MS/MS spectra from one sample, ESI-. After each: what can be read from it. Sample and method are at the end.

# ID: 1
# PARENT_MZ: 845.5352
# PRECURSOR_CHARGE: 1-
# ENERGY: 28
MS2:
(307.2650,100) [C20H35O2-]
(845.5344,84) [C48H78O10P- (precursor)]
(327.2334,24) [C22H31O2-]
(293.2129,23) [C18H29O3-]
(785.5527,23)
(303.2343,13) [C20H31O2-]
(305.2492,13) [C20H33O2-]
(283.2649,11) [C18H35O2-]
(294.2170,11)
(786.5604,9)
(152.9964,9) [C3H6O5P-]
(331.2651,9) [C22H35O2-]
(308.2698,7)
(283.2398,6)
ID: Fragments are those of a phosphatidylglycerol (or its isomer BMP). Mass fits PG 42:8, C48H79O10P, as [M-H]-. Only the total of carbons and double bonds is known. RT 7.9 min.

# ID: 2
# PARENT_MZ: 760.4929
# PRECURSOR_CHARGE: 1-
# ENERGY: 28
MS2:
(279.2333,100) [C18H31O2-]
(760.4939,95) [C43H71NO8P- (precursor)]
(303.2337,81) [C20H31O2-]
(301.2181,58) [C20H29O2-]
(277.2177,49) [C18H29O2-]
(140.0123,17) [C2H7NO4P-]
(78.9587,15) [O3P-]
(196.0386,12) [C5H11NO5P-]
(257.2284,11) [C19H29-]
(59.0141,7) [C2H3O2-]
(280.2372,7)
(304.2381,7)
(259.2424,6) [C19H31-]
(300.9680,5)
ID: phosphatidylethanolamine; PE 38:7; C43H72NO8P; [M-H]-. Only the total of carbons and double bonds is known. RT 8.0 min.

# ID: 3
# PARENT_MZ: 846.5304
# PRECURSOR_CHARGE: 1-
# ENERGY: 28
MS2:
(846.5304,100) [C45H78NNaO10P- (precursor)]
(281.2490,86) [C18H33O2-]
(327.2336,47) [C22H31O2-]
(283.2409,22)
(309.2805,20) [C20H37O2-]
(152.9962,8)
(78.9586,8) [O3P-]
(282.2520,6)
(59.0141,6) [C2H3O2-]
(786.5644,6)
(295.2283,5) [C18H31O3-]
(229.1964,4) [C17H25-]
(255.2333,4) [C16H31O2-]
(328.2365,4)
ID: Ion formula C45H78NNaO10P-; adduct and structure open. Another ion of the same compound would help confirm this. Confidence 0.97. RT 8.2 min.

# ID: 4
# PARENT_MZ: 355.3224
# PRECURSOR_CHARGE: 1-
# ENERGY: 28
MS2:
(355.3231,100) [C22H43O3- (precursor)]
(309.3173,34) [C21H41O-]
(300.9688,4)
(310.3215,3)
(309.3582,2)
(337.2758,1)
(309.2841,1)
(76.0107,1)
ID: Ion formula C22H43O3-; adduct and structure open. Confidence 0.97. RT 8.0 min.

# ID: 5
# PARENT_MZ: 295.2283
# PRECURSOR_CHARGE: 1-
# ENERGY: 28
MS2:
(295.2285,100) [C18H31O3- (precursor)]
(277.2177,21) [C18H29O2-]
(195.1391,17) [C12H19O2-]
(277.1832,1)
(152.0614,1)
(111.0321,1)
(251.2356,1)
(177.1281,1) [C12H17O-]
(59.0137,1) [C2H3O2-]
(85.0394,1)
(108.8428,1)
ID: [M-H]- of FA 18:2;O, C18H32O3; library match, given at the level the spectrum supports. RT 8.2 min.

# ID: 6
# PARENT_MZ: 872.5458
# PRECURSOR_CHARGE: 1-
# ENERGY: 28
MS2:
(812.5251,100) [C47H75NO8P-]
(277.2177,57) [C18H29O2-]
(327.2338,32) [C22H31O2-]
(813.5281,20)
(283.2427,16) [C21H31-]
(872.5465,10) [C49H79NO10P- (precursor)]
(168.0433,7) [C4H11NO4P-]
(224.0689,6) [C7H15NO5P-]
(78.9588,6) [O3P-]
(502.2944,5) [C25H45NO7P-]
(278.2216,4)
(229.1963,3)
(328.2380,3)
(152.9960,2)
ID: [M+HCOO]- of PC 18:3_22:6, C48H78NO8P (rule-based lipid annotation). Double-bond positions are not determined. RT 7.8 min.

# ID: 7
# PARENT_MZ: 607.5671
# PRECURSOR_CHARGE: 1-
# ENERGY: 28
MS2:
(549.5262,100) [C36H69O3-]
(607.5674,70) [C39H75O4- (precursor)]
(589.5566,44) [C39H73O3-]
(550.5290,11)
(300.9692,7)
(57.0348,6) [C3H5O-]
(590.5598,5)
(73.0290,5) [C3H5O2-]
(577.5575,4)
(61.0590,3)
(59.0142,2)
(547.5162,1)
(160.9758,1)
ID: C39H75O4-; most likely C39H76O4 as [M-H]-. No structure assigned. Confidence 0.89. RT 8.2 min.

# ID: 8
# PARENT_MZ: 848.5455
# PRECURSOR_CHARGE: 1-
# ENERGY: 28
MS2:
(788.5250,100) [C45H75NO8P-]
(279.2334,59) [C18H31O2-]
(303.2339,37) [C20H31O2-]
(301.2182,32) [C20H29O2-]
(277.2179,23) [C18H29O2-]
(789.5298,21)
(848.5448,10) [C47H79NO10P- (precursor)]
(257.2284,8) [C19H29-]
(168.0435,8) [C4H11NO4P-]
(224.0694,6) [C7H15NO5P-]
(78.9586,5) [O3P-]
(259.2442,4)
(280.2380,3)
(304.2380,3)
ID: Fragments are those of a phosphatidylcholine. Mass fits PC 38:7, C46H78NO8P, as [M+HCOO]-. RT 7.9 min.

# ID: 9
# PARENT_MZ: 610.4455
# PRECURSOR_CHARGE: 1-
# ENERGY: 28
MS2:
(550.4250,100) [C29H61NO6P-]
(610.4517,17) [C31H65NO8P- (precursor)]
(78.9587,14) [O3P-]
(168.0432,11) [C4H11NO4P-]
(551.4296,9)
(461.3432,7)
(277.1228,4)
(278.1255,3)
(215.2531,3)
(300.9639,2)
(59.0140,2)
(146.0831,2)
(507.4697,1)
(79.9568,1)
ID: The ion is best explained as C31H65NO8P-. RT 7.9 min.

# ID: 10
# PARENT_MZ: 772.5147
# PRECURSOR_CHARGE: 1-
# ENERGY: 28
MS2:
(277.2177,100) [C18H29O2-]
(712.4937,64) [C39H71NO8P-]
(227.2022,48) [C14H27O2-]
(279.2338,20) [C18H31O2-]
(251.2024,16) [C16H27O2-]
(253.2176,15) [C16H29O2-]
(713.4993,10)
(225.1864,10) [C14H25O2-]
(772.5095,10) [C41H75NO10P- (precursor)]
(300.9626,7)
(168.0429,7) [C4H11NO4P-]
(281.2486,5) [C18H33O2-]
(278.2208,5)
(224.0690,5) [C7H15NO5P-]
ID: Head-group and chain ions give phosphatidylcholine: PC 14:0_18:3, C40H74NO8P, [M+HCOO]-. RT 7.9 min.

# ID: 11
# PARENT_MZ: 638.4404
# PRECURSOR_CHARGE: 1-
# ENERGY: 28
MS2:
(353.3434,100) [C23H45O2-]
(578.4213,59) [C30H61NO7P-]
(638.4374,11) [C32H65NO9P- (precursor)]
(224.0694,10) [C7H15NO5P-]
(354.3467,7)
(578.5219,7)
(579.4271,6)
(78.9587,5) [O3P-]
(59.0140,3)
(61.9881,2)
(152.9962,2)
(168.0423,2)
(353.4147,2)
(555.1945,1)
ID: lysophosphatidylcholine; LPC 23:0; C31H64NO7P; [M+HCOO]-. The spectrum gives chain length, not branching or attachment site. RT 7.9 min.

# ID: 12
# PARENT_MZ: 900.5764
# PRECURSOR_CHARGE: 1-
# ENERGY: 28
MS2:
(840.5563,100) [C49H79NO8P-]
(305.2495,63) [C20H33O2-]
(327.2332,31) [C22H31O2-]
(841.5587,20)
(900.5751,14) [C51H83NO10P- (precursor)]
(283.2388,13)
(78.9588,9) [O3P-]
(168.0435,8) [C4H11NO4P-]
(786.5067,7) [C45H73NO8P-]
(241.0119,7) [C6H10O8P-]
(303.2341,6) [C20H31O2-]
(300.9488,6)
(152.9961,6) [C3H6O5P-]
(224.0687,5) [C7H15NO5P-]
ID: phosphatidylcholine; PC 20:3_22:6; C50H82NO8P; [M+HCOO]-. Double-bond positions are not determined. RT 8.1 min.

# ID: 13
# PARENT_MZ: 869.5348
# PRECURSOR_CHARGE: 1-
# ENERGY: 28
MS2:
(869.5354,100) [C50H78O10P- (precursor)]
(331.2652,86) [C22H35O2-]
(327.2337,28) [C22H31O2-]
(329.2493,13) [C22H33O2-]
(810.5660,11)
(283.2382,11)
(152.9962,10) [C3H6O5P-]
(809.5526,9)
(332.2682,7)
(212.9032,6)
(78.9586,5) [O3P-]
(287.2746,4) [C21H35-]
(255.2334,3)
(285.2588,3)
ID: phosphatidylglycerol (or its isomer BMP); PG 44:10; C50H79O10P; [M-H]-. Only the total of carbons and double bonds is known. RT 7.8 min.

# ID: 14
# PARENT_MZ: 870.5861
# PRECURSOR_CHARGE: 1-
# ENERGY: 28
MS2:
(810.5665,100) [C45H81NO9P-]
(283.2649,66) [C18H35O2-]
(319.2285,36) [C20H31O3-]
(167.1080,21) [C10H15O2-]
(870.5830,21) [C47H85NO11P- (precursor)]
(811.5708,18)
(301.2178,11) [C20H29O2-]
(78.9587,9) [O3P-]
(281.2500,7) [C18H33O2-]
(168.0434,7) [C4H11NO4P-]
(329.2516,7)
(331.2639,6) [C22H35O2-]
(257.2278,6) [C19H29-]
(224.0690,6) [C7H15NO5P-]
ID: C47H85NO11P-; most likely C46H84NO9P as [M+HCOO]-. No structure assigned. Likely class: Glycerophospholipids. Confidence 0.95. RT 7.9 min.

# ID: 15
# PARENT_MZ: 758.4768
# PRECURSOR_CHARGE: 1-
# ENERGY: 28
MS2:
(758.4761,100) [C43H69NO8P- (precursor)]
(253.2176,93) [C16H29O2-]
(295.2288,65) [C18H31O3-]
(283.2668,33)
(251.2024,31) [C16H27O2-]
(325.2186,30) [C22H29O2-]
(281.2267,26)
(327.2339,20) [C22H31O2-]
(140.0121,20) [C2H7NO4P-]
(78.9588,16) [O3P-]
(277.2167,16) [C18H29O2-]
(196.0378,15) [C5H11NO5P-]
(195.1391,13) [C12H19O2-]
(300.9700,9)
ID: phosphatidylethanolamine; PE 16:2_22:6; C43H70NO8P; [M-H]-. Double-bond positions are not determined. RT 7.8 min.

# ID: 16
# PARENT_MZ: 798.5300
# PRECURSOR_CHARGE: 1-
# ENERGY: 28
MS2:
(283.2649,100) [C18H35O2-]
(798.5319,84) [C43H77NO10P- (precursor)]
(738.4965,16)
(317.2126,14) [C20H29O3-]
(140.0121,12) [C2H7NO4P-]
(78.9586,12) [O3P-]
(61.9881,10)
(255.2337,8) [C16H31O2-]
(279.2342,8) [C18H31O2-]
(227.2018,8) [C14H27O2-]
(284.2693,7)
(196.0386,7) [C5H11NO5P-]
(335.2239,7) [C20H31O4-]
(59.0141,6) [C2H3O2-]
ID: Ion formula C43H77NO10P-; adduct and structure open. Confidence 0.99. RT 7.8 min.

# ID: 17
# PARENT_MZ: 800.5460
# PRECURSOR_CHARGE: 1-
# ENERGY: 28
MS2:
(279.2333,100) [C18H31O2-]
(253.2175,42) [C16H29O2-]
(740.5250,41) [C41H75NO8P-]
(800.5430,7) [C43H79NO10P- (precursor)]
(741.5292,6)
(280.2368,6)
(168.0434,4)
(78.9587,3)
(224.0697,3)
(254.2211,2)
(478.2947,2)
(375.2309,1)
ID: Head-group and chain ions give phosphatidylcholine: PC 16:1_18:2, C42H78NO8P, [M+HCOO]-. RT 8.1 min.

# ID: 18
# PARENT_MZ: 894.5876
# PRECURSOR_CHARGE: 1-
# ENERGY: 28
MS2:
(834.5655,100) [C47H81NO9P-]
(283.2653,53) [C18H35O2-]
(835.5707,17)
(343.2282,9) [C22H31O3-]
(78.9587,7) [O3P-]
(168.0435,6) [C4H11NO4P-]
(69.0339,6) [C4H5O-]
(281.2271,6) [C21H29-]
(153.0924,5) [C9H13O2-]
(152.9960,5) [C3H6O5P-]
(508.3400,4) [C25H51NO7P-]
(224.0701,4) [C7H15NO5P-]
(175.1488,3)
(327.2336,3)
ID: Lipid PC 40:6;O (C48H84NO9P, [M+HCOO]-); chains and positions are not fixed. Confidence 0.90. RT 7.9 min.

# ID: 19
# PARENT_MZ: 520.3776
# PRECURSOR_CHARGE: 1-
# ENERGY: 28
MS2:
(520.3781,100) [C27H55NO6P- (precursor)]
(196.0383,37) [C5H11NO5P-]
(78.9587,29) [O3P-]
(140.0122,20) [C2H7NO4P-]
(323.3330,18) [C22H43O-]
(300.9833,5)
(300.9427,4)
(459.3259,4) [C25H48O5P-]
(479.4467,3)
(152.9959,2) [C3H6O5P-]
(294.3234,2)
(477.4665,2)
(128.1691,2)
(206.8108,2)
ID: Ion formula C27H55NO6P-; adduct and structure open. Confidence 0.99. RT 7.9 min.

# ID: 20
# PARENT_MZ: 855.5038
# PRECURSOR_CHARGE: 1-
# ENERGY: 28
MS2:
(855.5038,100) [C45H76O13P- (precursor)]
(253.2175,70) [C16H29O2-]
(241.0121,48) [C6H10O8P-]
(303.2339,46) [C20H31O2-]
(78.9587,30) [O3P-]
(152.9961,28) [C3H6O5P-]
(329.2497,11) [C22H33O2-]
(223.0017,10) [C6H8O7P-]
(389.2107,10) [C19H34O6P-]
(96.9698,7) [H2O4P-]
(551.2646,6) [C25H44O11P-]
(259.2430,6) [C19H31-]
(297.0392,5) [C9H14O9P-]
(259.0229,5) [C6H12O9P-]
ID: Level 3: PI 16:1_20:4 | C45H77O13P | [M-H]-. RT 7.8 min.

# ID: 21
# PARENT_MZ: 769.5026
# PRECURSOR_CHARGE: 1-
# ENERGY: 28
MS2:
(279.2333,100) [C18H31O2-]
(769.5029,25) [C42H74O10P- (precursor)]
(152.9960,8) [C3H6O5P-]
(280.2369,7)
(171.0070,3)
(78.9588,3)
(300.9583,2)
(281.2487,1)
ID: PG 18:2_18:2, C42H75O10P, [M-H]-; phosphatidylglycerol (or its isomer BMP) by its class-specific fragments. Chain lengths come from the fragments; sn-positions and double-bond positions are open. RT 8.1 min.

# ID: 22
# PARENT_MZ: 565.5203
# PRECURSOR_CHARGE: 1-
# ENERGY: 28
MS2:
(507.4789,100) [C33H63O3-]
(565.5206,64) [C36H69O4- (precursor)]
(547.5107,42) [C36H67O3-]
(508.4823,10)
(57.0348,7) [C3H5O-]
(535.5092,7) [C35H67O3-]
(548.5137,5)
(73.0289,4) [C3H5O2-]
(505.4663,2)
(59.0142,1)
(521.4940,1)
ID: Ion formula C36H69O4-; adduct and structure open. Confidence 0.95. RT 7.8 min.

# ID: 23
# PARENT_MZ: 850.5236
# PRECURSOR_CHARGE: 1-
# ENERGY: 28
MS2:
(283.2649,100) [C18H35O2-]
(152.9961,50) [C3H6O5P-]
(850.5258,50) [C46H77NO11P- (precursor)]
(78.9587,30) [O3P-]
(763.4923,16) [C43H72O9P-]
(790.5367,13)
(419.2587,10)
(437.2685,8)
(284.2698,6)
(83.0497,4) [C5H7O-]
(96.9697,4) [H2O4P-]
(213.0571,3)
(59.0140,3)
(213.0822,3)
ID: Ion formula C46H77NO11P-; adduct and structure open. Confidence 0.96. RT 7.9 min.

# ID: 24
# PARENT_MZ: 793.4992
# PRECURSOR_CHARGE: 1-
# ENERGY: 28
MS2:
(255.2333,100) [C16H31O2-]
(152.9961,34) [C3H6O5P-]
(256.2366,34)
(303.2339,30) [C20H31O2-]
(304.2370,23)
(327.2338,21) [C22H31O2-]
(78.9586,13) [O3P-]
(283.2432,13) [C21H31-]
(391.2257,11) [C19H36O6P-]
(392.2296,7)
(59.0141,6) [C2H3O2-]
(171.0070,5) [C3H8O6P-]
(194.0224,4)
(300.9547,3)
ID: PG 16:0_22:6, C44H75O10P, [M-H]-; phosphatidylglycerol (or its isomer BMP) by its class-specific fragments. Chain lengths come from the fragments; sn-positions and double-bond positions are open. RT 8.1 min.

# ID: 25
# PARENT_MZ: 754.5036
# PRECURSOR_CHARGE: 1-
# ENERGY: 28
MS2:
(255.2333,100) [C16H31O2-]
(754.5038,93) [C41H73NO9P- (precursor)]
(319.2286,41) [C20H31O3-]
(141.0560,19) [C7H9O3-]
(257.2279,14) [C19H29-]
(140.0124,12) [C2H7NO4P-]
(301.2183,12) [C20H29O2-]
(196.0377,9) [C5H11NO5P-]
(59.0141,8) [C2H3O2-]
(61.9883,8)
(177.1652,8) [C13H21-]
(452.2794,7) [C21H43NO7P-]
(78.9586,7) [O3P-]
(97.0661,7) [C6H9O-]
ID: C41H73NO9P-; most likely C41H74NO9P as [M-H]-. No structure assigned. Confidence 1.00. RT 7.8 min.

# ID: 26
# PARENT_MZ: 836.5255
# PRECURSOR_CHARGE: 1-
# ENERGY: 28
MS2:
(836.5263,100) [C49H75NO8P- (precursor)]
(327.2336,64) [C22H31O2-]
(329.2494,51) [C22H33O2-]
(776.5251,44)
(283.2428,22) [C21H31-]
(267.2332,19) [C17H31O2-]
(78.9587,17) [O3P-]
(301.2179,16) [C20H29O2-]
(140.0119,12) [C2H7NO4P-]
(777.5236,9) [C48H74O6P-]
(196.0382,9) [C5H11NO5P-]
(59.0140,9) [C2H3O2-]
(300.9649,6)
(526.2949,5)
ID: Fragments are those of a phosphatidylethanolamine. Mass fits PE 22:5_22:6, C49H76NO8P, as [M-H]-. Chain lengths come from the fragments; sn-positions and double-bond positions are open. RT 8.1 min.

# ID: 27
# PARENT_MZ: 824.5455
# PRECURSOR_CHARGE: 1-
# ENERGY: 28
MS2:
(764.5249,100) [C43H75NO8P-]
(303.2338,96) [C20H31O2-]
(253.2175,71) [C16H29O2-]
(765.5287,16)
(824.5475,11) [C45H79NO10P- (precursor)]
(259.2433,10) [C19H31-]
(304.2366,8)
(168.0436,7) [C4H11NO4P-]
(224.0696,5) [C7H15NO5P-]
(78.9588,5) [O3P-]
(254.2210,5)
(478.2953,5) [C23H45NO7P-]
(84.9472,3)
(205.1962,3)
ID: phosphatidylcholine; PC 16:1_20:4; C44H78NO8P; [M+HCOO]-. Double-bond positions are not determined. RT 8.1 min.

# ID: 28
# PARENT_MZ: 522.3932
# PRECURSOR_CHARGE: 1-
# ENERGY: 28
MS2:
(522.3932,100) [C27H57NO6P- (precursor)]
(78.9587,23) [O3P-]
(140.0121,21) [C2H7NO4P-]
(461.3405,15) [C25H50O5P-]
(300.9729,4)
(58.0443,2)
(271.0323,1)
(155.9222,1)
(340.6987,1)
(266.9338,1)
ID: Ion formula C27H57NO6P-; adduct and structure open. Confidence 0.99. RT 8.0 min.

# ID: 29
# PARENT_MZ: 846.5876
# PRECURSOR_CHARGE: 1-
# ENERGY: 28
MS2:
(295.2286,100) [C18H31O3-]
(786.5629,79)
(283.2652,61) [C18H35O2-]
(277.2181,16) [C18H29O2-]
(195.1391,14) [C12H19O2-]
(305.2490,12) [C20H33O2-]
(787.5649,12)
(253.2179,11) [C16H29O2-]
(251.2019,10) [C16H27O2-]
(347.2600,9) [C22H35O3-]
(168.0434,8) [C4H11NO4P-]
(78.9587,7) [O3P-]
(306.2520,7)
(255.2327,6) [C16H31O2-]
ID: C45H85NO11P-; most likely C44H84NO9P as [M+HCOO]-. No structure assigned. Confidence 0.91. RT 7.8 min.

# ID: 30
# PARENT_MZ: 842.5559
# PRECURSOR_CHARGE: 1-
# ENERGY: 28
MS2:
(782.5356,100) [C43H77NO9P-]
(255.2334,76) [C16H31O2-]
(319.2283,26) [C20H31O3-]
(115.0403,21) [C5H7O3-]
(842.5560,16) [C45H81NO11P- (precursor)]
(783.5396,15)
(257.2279,14) [C19H29-]
(301.2180,12) [C20H29O2-]
(59.0141,7) [C2H3O2-]
(480.3086,7) [C23H47NO7P-]
(168.0437,7) [C4H11NO4P-]
(78.9588,6) [O3P-]
(69.0337,6) [C4H5O-]
(224.0700,6) [C7H15NO5P-]
ID: Ion formula C45H81NO11P-; adduct and structure open. Likely class: Glycerophospholipids. Confidence 0.99. RT 7.9 min.

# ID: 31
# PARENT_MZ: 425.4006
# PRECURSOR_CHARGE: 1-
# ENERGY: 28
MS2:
(425.4012,100) [C27H53O3- (precursor)]
(379.3955,30) [C26H51O-]
(73.0287,3) [C3H5O2-]
(407.3879,2)
(57.0348,2) [C3H5O-]
(217.2670,2)
(380.4013,2)
(59.0139,2) [C2H3O2-]
(364.0511,1)
ID: Ion formula C27H53O3-; adduct and structure open. Confidence 1.00. RT 8.2 min.

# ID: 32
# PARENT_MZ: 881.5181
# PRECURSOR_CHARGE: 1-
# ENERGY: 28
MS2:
(881.5203,100) [C47H78O13P- (precursor)]
(255.2332,54) [C16H31O2-]
(241.0121,39) [C6H10O8P-]
(78.9587,19) [O3P-]
(152.9962,16) [C3H6O5P-]
(327.2336,14) [C22H31O2-]
(223.0011,9) [C6H8O7P-]
(283.2435,8) [C21H31-]
(391.2266,8) [C19H36O6P-]
(553.2799,6) [C25H46O11P-]
(96.9699,5) [H2O4P-]
(297.0389,4) [C9H14O9P-]
(259.0230,3) [C6H12O9P-]
(97.9464,3)
ID: Head-group and chain ions give phosphatidylinositol: PI 16:0_22:6, C47H79O13P, [M-H]-. RT 8.1 min.

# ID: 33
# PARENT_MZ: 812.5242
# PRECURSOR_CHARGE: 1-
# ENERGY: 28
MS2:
(305.2494,100) [C20H33O2-]
(812.5256,95) [C47H75NO8P- (precursor)]
(327.2337,68) [C22H31O2-]
(303.2338,39) [C20H31O2-]
(752.5254,30)
(283.2436,26) [C21H31-]
(241.2172,26) [C15H29O2-]
(78.9587,15) [O3P-]
(140.0121,13) [C2H7NO4P-]
(196.0381,10) [C5H11NO5P-]
(59.0141,9) [C2H3O2-]
(306.2521,8)
(502.2982,7) [C32H40NO4-]
(229.1975,5) [C17H25-]
ID: [M-H]- of PE 20:3_22:6, C47H76NO8P (rule-based lipid annotation). RT 8.2 min.

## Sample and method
Organism: Mus musculus
Instrument: Thermo Q Exactive HF hybrid Orbitrap
Study design: Lipidomics of liver from wild-type and Cyp2c44 knockout mice on standard chow, testing whether loss of the epoxygenase changes hepatic lipid and fatty acid levels. Liver homogenates were analysed in positive and negative ionisation modes.
Medium: standard chow diet
Material: liver
Study: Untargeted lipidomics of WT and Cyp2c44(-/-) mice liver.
